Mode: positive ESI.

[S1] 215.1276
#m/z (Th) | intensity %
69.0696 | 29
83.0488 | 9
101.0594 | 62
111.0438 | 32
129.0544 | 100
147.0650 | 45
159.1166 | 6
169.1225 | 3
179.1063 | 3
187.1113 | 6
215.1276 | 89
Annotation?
Ion C11H19O4+, likely [M+H]+ of C11H18O4; structure open. (p = 0.91). tR 694 s.
Peak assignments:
m/z 69.0696 C5H9+
m/z 83.0488 C5H7O+
m/z 101.0594 C5H9O2+
m/z 111.0438 C6H7O2+
m/z 129.0544 C6H9O3+
m/z 147.0650 C6H11O4+
m/z 215.1276 precursor
Possible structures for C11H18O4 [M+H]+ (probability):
1,7-dioxacyclotridecane-8,13-dione, O=C1CCCCC(=O)OCCCCCO1 0.17
3,3-dimethyl-1,5-dioxacycloundecane-6,11-dione, CC1(C)COC(=O)CCCCC(=O)OC1 0.06
not listed 0.77

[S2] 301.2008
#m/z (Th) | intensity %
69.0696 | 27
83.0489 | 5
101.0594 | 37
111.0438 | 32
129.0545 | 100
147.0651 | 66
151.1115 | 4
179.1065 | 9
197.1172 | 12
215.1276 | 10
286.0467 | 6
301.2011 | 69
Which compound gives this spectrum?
The ion is C16H29O5+. (p = 0.98). tR 701 s.
Peak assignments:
m/z 69.0696 C5H9+
m/z 83.0489 C5H7O+
m/z 101.0594 C5H9O2+
m/z 111.0438 C6H7O2+
m/z 129.0545 C6H9O3+
m/z 147.0651 C6H11O4+
m/z 151.1115 C10H15O+
m/z 197.1172 C11H17O3+
m/z 215.1276 C11H19O4+
m/z 301.2011 precursor

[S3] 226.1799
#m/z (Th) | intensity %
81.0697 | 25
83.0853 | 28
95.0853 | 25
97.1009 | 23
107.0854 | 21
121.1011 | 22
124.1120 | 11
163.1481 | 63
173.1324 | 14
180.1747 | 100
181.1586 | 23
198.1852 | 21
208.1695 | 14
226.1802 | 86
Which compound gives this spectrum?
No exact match. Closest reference: Brassylic acid, O=C(O)CCCCCCCCCCCC(=O)O ([M+H-H2O]+ 227.1642), shifted by -0.9840 (+HN -O). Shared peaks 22, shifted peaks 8. That gives C13H24NO2+. The link is tentative. tR 706 s.
Peak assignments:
m/z 81.0697 C6H9+
m/z 83.0853 C6H11+
m/z 95.0853 C7H11+
m/z 97.1009 C7H13+
m/z 107.0854 C8H11+
m/z 121.1011 C9H13+
m/z 124.1120 C8H14N+
m/z 163.1481 C12H19+
m/z 173.1324 C13H17+
m/z 180.1747 C12H22N+
m/z 181.1586 C12H21O+
m/z 208.1695 C13H22NO+
m/z 226.1802 precursor

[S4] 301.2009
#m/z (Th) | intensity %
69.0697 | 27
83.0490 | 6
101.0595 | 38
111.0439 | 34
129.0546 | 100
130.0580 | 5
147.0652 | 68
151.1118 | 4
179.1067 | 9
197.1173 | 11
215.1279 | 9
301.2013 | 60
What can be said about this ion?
The ion is C16H29O5+. (p = 0.98). tR 710 s.
Peak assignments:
m/z 69.0697 C5H9+
m/z 83.0490 C5H7O+
m/z 101.0595 C5H9O2+
m/z 111.0439 C6H7O2+
m/z 129.0546 C6H9O3+
m/z 147.0652 C6H11O4+
m/z 151.1118 C10H15O+
m/z 197.1173 C11H17O3+
m/z 215.1279 C11H19O4+
m/z 301.2013 precursor

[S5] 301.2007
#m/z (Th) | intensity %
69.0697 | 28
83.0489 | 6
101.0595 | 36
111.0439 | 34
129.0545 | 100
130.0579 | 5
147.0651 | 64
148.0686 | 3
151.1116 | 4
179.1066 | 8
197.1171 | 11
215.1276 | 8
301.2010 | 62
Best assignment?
The ion is C16H29O5+. (p = 0.98). tR 711 s.
Peak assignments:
m/z 69.0697 C5H9+
m/z 83.0489 C5H7O+
m/z 101.0595 C5H9O2+
m/z 111.0439 C6H7O2+
m/z 129.0545 C6H9O3+
m/z 147.0651 C6H11O4+
m/z 151.1116 C10H15O+
m/z 197.1171 C11H17O3+
m/z 215.1276 C11H19O4+
m/z 301.2010 precursor

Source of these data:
Source given for the study: environmental samples
Instrument: Q Exactive
Preparation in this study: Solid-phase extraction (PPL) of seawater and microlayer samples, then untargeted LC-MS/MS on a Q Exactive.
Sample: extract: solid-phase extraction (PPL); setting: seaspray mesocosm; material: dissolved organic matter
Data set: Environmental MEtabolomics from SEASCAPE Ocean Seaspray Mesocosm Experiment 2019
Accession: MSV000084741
